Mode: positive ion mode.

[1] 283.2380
55.0550 (6%) = C4H7+;
83.0862 (10%) = C6H11+;
93.0702 (4%) = C7H9+ (C9H22N2O2 lost);
100.1125 (100%) = C6H14N+ (C10H17NO2 lost);
107.0857 (4%);
138.1277 (7%) = C9H16N+ (C7H15NO2 lost);
184.1331 (15%) = C10H18NO2+ (C6H13N lost);
265.2274 (37%) = C16H29N2O+ (H2O lost);
268.9775 (13%);
283.2381 (46%) = C16H31N2O2+ (precursor)
Call: Ion formula C16H31N2O2+; adduct and structure open. Confidence 0.99. It comes off at 288 s.

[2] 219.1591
55.0549 (2%);
57.0706 (7%) = C4H9+ (C7H14O4 lost);
59.0498 (100%) = C3H7O+ (C8H16O3 lost);
87.0446 (15%) = C4H7O2+ (C7H16O2 lost);
89.0602 (7%) = C4H9O2+ (C7H14O2 lost);
103.0757 (19%) = C5H11O2+ (C6H12O2 lost)
Call: Ion formula C11H23O4+; adduct and structure open. Confidence 1.00. It comes off at 304 s.

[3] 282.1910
57.0706 (24%) = C4H9+;
59.0498 (50%) = C3H7O+;
87.0445 (35%) = C4H7O2+ (C8H21NO4 lost);
89.0601 (70%) = C4H9O2+ (C8H19NO4 lost);
101.0964 (23%) = C6H13O+ (C6H15NO5 lost);
103.0393 (100%) = C4H7O3+ (C8H21NO3 lost);
103.0756 (37%) = C5H11O2+ (C7H17NO4 lost);
145.1223 (28%) = C8H17O2+ (C4H11NO4 lost);
147.1015 (33%) = C7H15O3+ (C5H13NO3 lost);
163.0964 (30%) = C7H15O4+ (C5H13NO2 lost)
Call: C12H28NO6+; most likely C12H24O6 as [M+NH4]+. No structure assigned. Class: Carboxylic acids and derivatives. Confidence 0.99. It comes off at 304 s.
Possible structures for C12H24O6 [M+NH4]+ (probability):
  2-[2-[2-(2-butoxyethoxy)ethoxy]ethoxy]acetic acid, CCCCOCCOCCOCCOCC(=O)O: 0.10
  none of these: 0.90

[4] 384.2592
59.0499 (100%) = C3H7O+;
73.0290 (19%) = C3H5O2+;
74.0970 (40%);
89.0600 (32%) = C4H9O2+;
103.0393 (88%) = C4H7O3+;
103.0757 (29%) = C5H11O2+;
117.0549 (52%) = C5H9O3+;
131.0701 (26%) = C6H11O3+;
133.0859 (22%) = C6H13O3+;
217.1049 (26%)
Call: Ion formula C17H38NO8+; adduct and structure open. Confidence 0.91. It comes off at 294 s.

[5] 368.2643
57.0342 (4%);
59.0498 (100%) = C3H7O+;
92.0499 (5%);
97.0651 (4%) = C6H9O+;
101.0601 (11%) = C5H9O2+;
103.0757 (66%) = C5H11O2+;
115.0756 (18%) = C6H11O2+;
152.0705 (4%) = C8H10NO2+;
161.1172 (10%) = C8H17O3+;
184.0428 (4%)
Call: C17H38NO7+; most likely C17H34O7 as [M+NH4]+. No structure assigned. Confidence 0.97. It comes off at 297 s.

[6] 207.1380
89.0603 (22%);
99.0444 (19%) = C5H7O2+ (C8H12 lost);
105.0701 (17%) = C8H9+ (C5H10O2 lost);
119.0858 (19%) = C9H11+ (C4H8O2 lost);
123.0811 (16%) = C8H11O+ (C5H8O lost);
147.1168 (18%) = C11H15+ (C2H4O2 lost);
149.0961 (100%) = C10H13O+ (C3H6O lost);
161.1326 (17%) = C12H17+ (CH2O2 lost);
189.1272 (40%) = C13H17O+ (H2O lost);
207.1376 (98%) = C13H19O2+ (precursor)
Call: Ion formula C13H19O2+; adduct and structure open. Confidence 1.00. It comes off at 302 s.

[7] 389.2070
102.0553 (28%) = C4H8NO2+;
110.0968 (9%) = C7H12N+;
117.0701 (19%) = C9H9+;
134.0965 (10%) = C9H12N+;
156.1020 (56%) = C8H14NO2+;
160.1122 (27%) = C11H14N+;
206.1176 (100%) = C12H16NO2+ (C9H13NO3 lost);
317.1555 (8%);
317.1928 (28%);
343.2013 (13%) = C20H27N2O3+ (CH2O2 lost)
Call: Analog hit: Trandolaprilat | CC(NC(CCc1ccccc1)C(=O)O)C(=O)N1C(C(=O)O)CC2CCCCC21 | [M+H]+ | delta -14.0157 | -CH2. 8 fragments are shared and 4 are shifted. Likely C21H28N2O5, observed as [M+H]+. Probably one CH2 fewer (demethylated form or lower homolog); the site is not known. The scaffold is a hypothesis. It comes off at 299 s.

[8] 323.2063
57.0341 (4%) = C3H5O+;
59.0498 (100%) = C3H7O+;
85.0653 (4%) = C5H9O+;
89.0600 (4%) = C4H9O2+;
99.0445 (3%);
103.0758 (10%) = C5H11O2+;
117.0914 (4%);
123.0808 (4%);
131.0704 (29%) = C6H11O3+ (C9H20O4 lost);
217.1231 (3%)
Call: C15H31O7+; most likely C15H30O7 as [M+H]+. No structure assigned. Confidence 0.95. It comes off at 299 s.

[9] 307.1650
97.0653 (39%) = C6H9O+;
122.0602 (84%) = C7H8NO+ (C9H15NO3 lost);
138.0914 (62%) = C8H12NO+ (C8H11NO3 lost);
150.0549 (99%) = C8H8NO2+ (C8H15NO2 lost);
164.0706 (41%) = C9H10NO2+ (C7H13NO2 lost);
230.1174 (41%) = C14H16NO2+ (C2H7NO2 lost);
233.1175 (32%) = C14H17O3+ (C2H6N2O lost);
244.1334 (52%) = C15H18NO2+ (CH5NO2 lost);
272.1279 (100%) = C16H18NO3+ (H2O + NH3 lost);
289.1531 (87%)
Call: Ion formula C16H23N2O4+; adduct and structure open. Confidence 0.98. It comes off at 302 s.

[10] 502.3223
59.0499 (21%) = C3H7O+;
74.0971 (14%);
87.0443 (10%) = C4H7O2+;
89.0602 (13%) = C4H9O2+;
103.0393 (100%) = C4H7O3+;
131.0702 (6%) = C6H11O3+;
133.0857 (11%) = C6H13O3+;
147.0649 (9%) = C6H11O4+;
207.1229 (5%) = C9H19O5+;
220.2651 (9%)
Call: C22H48NO11+; most likely C22H44O11 as [M+NH4]+. No structure assigned. Confidence 0.98. It comes off at 304 s.
Possible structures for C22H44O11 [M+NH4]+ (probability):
  CC(C)(C)OC(=O)COCCOCCOCCOCCOCCOCCOCCOCCO: 0.34
  COCCOCCOCCOCCOCCOCCOCCOCCOCC(=O)OC(C)C (in silico): 0.06
  none of these: 0.60

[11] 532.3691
59.0498 (11%) = C3H7O+;
74.0971 (6%);
87.0444 (14%) = C4H7O2+;
89.0602 (100%) = C4H9O2+;
117.0916 (3%);
131.0717 (2%);
133.0860 (38%) = C6H13O3+;
177.1117 (11%) = C8H17O4+;
179.1543 (2%)
Call: C24H54NO11+; most likely C24H50O11 as [M+NH4]+. No structure assigned. Class: Organooxygen compounds. Confidence 0.95. It comes off at 305 s.
Possible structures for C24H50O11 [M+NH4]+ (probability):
  CC(CO)OCC(C)OCC(C)OCC(C)OCCOCCOCCOCCOCCOCCO (in silico): 0.08
  CCCCOCCOCCOCCOCCOCCOCCOCCOCCOCCOCCO: 0.08
  CCC(C)OCCOCCOCCOCCOCCOCCOCCOCCOCCOCCO: 0.04
  none of these: 0.80

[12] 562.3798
59.0499 (9%) = C3H7O+;
74.0970 (14%);
78.9286 (4%);
87.0446 (27%) = C4H7O2+;
89.0602 (100%) = C4H9O2+;
133.0861 (37%) = C6H13O3+;
173.0953 (6%);
219.1140 (14%);
303.3289 (5%);
421.7434 (4%)
Call: C25H56NO12+; most likely C25H52O12 as [M+NH4]+. No structure assigned. Class: Organooxygen compounds. Confidence 0.95. It comes off at 287 s.
Possible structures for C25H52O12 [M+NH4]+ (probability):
  CC(C)OCCOCCOCCOCCOCCOCCOCCOCCOCCOCCOCCO: 0.06
  CCOCCOCCOCCOCCOCCOCCOCCOCCOCCOCCOCCOC: 0.05
  CC(COCCOCCOCCOCCOCCO)OCC(C)OCC(C)OCCOCCOCCO (in silico): 0.04
  none of these: 0.85

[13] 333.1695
57.0342 (57%) = C3H5O+;
59.0498 (72%) = C3H7O+;
69.0705 (35%) = C5H9+;
97.0652 (63%) = C6H9O+;
101.0602 (100%) = C5H9O2+;
107.0856 (31%) = C8H11+;
115.0757 (62%) = C6H11O2+;
135.0806 (29%) = C9H11O+ (C10H14O4 lost);
269.1532 (30%) = C18H21O2+ (CH2O2 + H2O lost);
315.1595 (32%) = C19H23O4+ (H2O lost)
Call: Ion formula C19H25O5+; adduct and structure open. Confidence 0.99. It comes off at 299 s.
Possible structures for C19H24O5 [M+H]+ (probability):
  C=C(C)C1CCC2=CC(CC3(C)CC(=O)C(CC(=O)C1)O3)OC2=O: 0.05
  C=C(C)C1CC2OC(=O)C34OC5OCCC51C23CC1OCC(C)C14: 0.04
  CC1(C)CC2OC2C23COC(=O)C4(CC5CCC42C2OC52C)OC13: 0.04
  none of these: 0.87

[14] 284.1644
165.0699 (12%) = C13H9+ (C5H13NO2 lost);
167.0855 (19%) = C13H11+ (C5H11NO2 lost);
178.0776 (7%);
179.0856 (6%) = C14H11+ (C4H11NO2 lost);
193.1012 (100%) = C15H13+ (C3H9NO2 lost);
221.1325 (7%) = C17H17+ (CH5NO2 lost);
249.1270 (6%) = C18H17O+ (H2O + NH3 lost);
266.1534 (3%);
267.1383 (3%);
284.1649 (4%) = C18H22NO2+ (precursor)
Call: Ion formula C18H22NO2+; adduct and structure open. Class: Benzene and substituted derivatives. Confidence 1.00. It comes off at 301 s.

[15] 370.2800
57.0343 (6%) = C3H5O+;
59.0498 (100%) = C3H7O+;
74.0971 (22%);
89.0603 (17%) = C4H9O2+;
103.0757 (69%) = C5H11O2+;
125.0600 (6%) = C7H9O2+;
135.0807 (6%) = C9H11O+;
161.1174 (11%) = C8H17O3+;
243.1371 (6%);
335.1473 (9%)
Call: Ion formula C17H40NO7+; adduct and structure open. Class: Organooxygen compounds. Confidence 1.00. It comes off at 303 s.

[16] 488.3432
57.0706 (4%) = C4H9+;
59.0499 (33%) = C3H7O+;
74.0969 (34%);
87.0446 (18%) = C4H7O2+;
89.0602 (100%) = C4H9O2+;
133.0861 (76%) = C6H13O3+;
135.0800 (5%) = C9H11O+;
149.0959 (4%) = C10H13O+;
177.1118 (5%) = C8H17O4+;
303.3352 (5%)
Call: Ion formula C22H50NO10+; adduct and structure open. Class: Organooxygen compounds. Confidence 0.96. It comes off at 293 s.

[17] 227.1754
72.0450 (5%) = C3H6NO+ (C9H17NO lost);
86.0969 (100%) = C5H12N+ (C7H11NO2 lost);
98.0967 (3%);
114.0916 (17%) = C6H12NO+ (C6H11NO lost);
154.1589 (14%) = C10H20N+ (C2H3NO2 lost);
182.1540 (24%) = C11H20NO+ (CH3NO lost);
199.1805 (9%) = C11H23N2O+ (CO lost);
227.1752 (31%) = C12H23N2O2+ (precursor)
Call: Ion formula C12H23N2O2+; adduct and structure open. Class: Carboxylic acids and derivatives. Confidence 1.00. It comes off at 303 s.

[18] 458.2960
59.0499 (21%) = C3H7O+;
74.0972 (14%);
87.0444 (8%) = C4H7O2+;
89.0601 (8%) = C4H9O2+;
103.0394 (100%) = C4H7O3+;
103.0757 (3%);
147.0648 (4%) = C6H11O4+;
163.0965 (6%) = C7H15O4+;
191.0909 (4%);
219.2218 (4%)
Call: C20H44NO10+; most likely C20H40O10 as [M+NH4]+. No structure assigned. Confidence 0.98. It comes off at 292 s.
Possible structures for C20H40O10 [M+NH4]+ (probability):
  CC(C)(C)OC(=O)COCCOCCOCCOCCOCCOCCOCCO: 0.44
  CCCCOC(=O)COCCOCCOCCOCCOCCOCCOCCO: 0.04
  none of these: 0.52

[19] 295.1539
55.0550 (10%) = C4H7+;
57.0706 (22%) = C4H9+;
83.0497 (7%) = C5H7O+;
89.0602 (100%) = C4H9O2+;
101.0965 (15%) = C6H13O+ (C10H10O4 lost);
133.0859 (17%) = C6H13O3+ (C10H10O2 lost);
139.0756 (6%) = C8H11O2+ (C8H12O3 lost);
189.1272 (7%) = C13H17O+ (C3H6O4 lost);
217.1224 (12%) = C14H17O2+ (C2H6O3 lost);
259.1339 (8%) = C16H19O3+ (2 H2O lost)
Call: C16H23O5+; most likely C16H22O5 as [M+H]+. No structure assigned. Confidence 0.97. It comes off at 302 s.

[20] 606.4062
55.0099 (4%);
59.0498 (8%) = C3H7O+;
74.0968 (8%);
85.0572 (4%);
87.0445 (25%) = C4H7O2+;
89.0602 (100%) = C4H9O2+;
131.0704 (6%) = C6H11O3+;
133.0858 (44%) = C6H13O3+;
133.8547 (4%);
177.1117 (5%) = C8H17O4+
Call: C27H60NO13+; most likely C27H56O13 as [M+NH4]+. No structure assigned. Confidence 0.96. It comes off at 294 s.

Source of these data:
Source given for the study: environmental samples
Mass spectrometer: Q Exactive HF
Preparation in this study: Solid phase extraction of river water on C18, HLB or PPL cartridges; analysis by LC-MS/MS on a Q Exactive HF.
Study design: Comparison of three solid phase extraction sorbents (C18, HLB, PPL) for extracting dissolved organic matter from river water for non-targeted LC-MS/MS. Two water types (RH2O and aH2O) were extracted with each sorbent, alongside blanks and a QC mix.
Extract: PPL solid phase extraction
Material: river water dissolved organic matter
Data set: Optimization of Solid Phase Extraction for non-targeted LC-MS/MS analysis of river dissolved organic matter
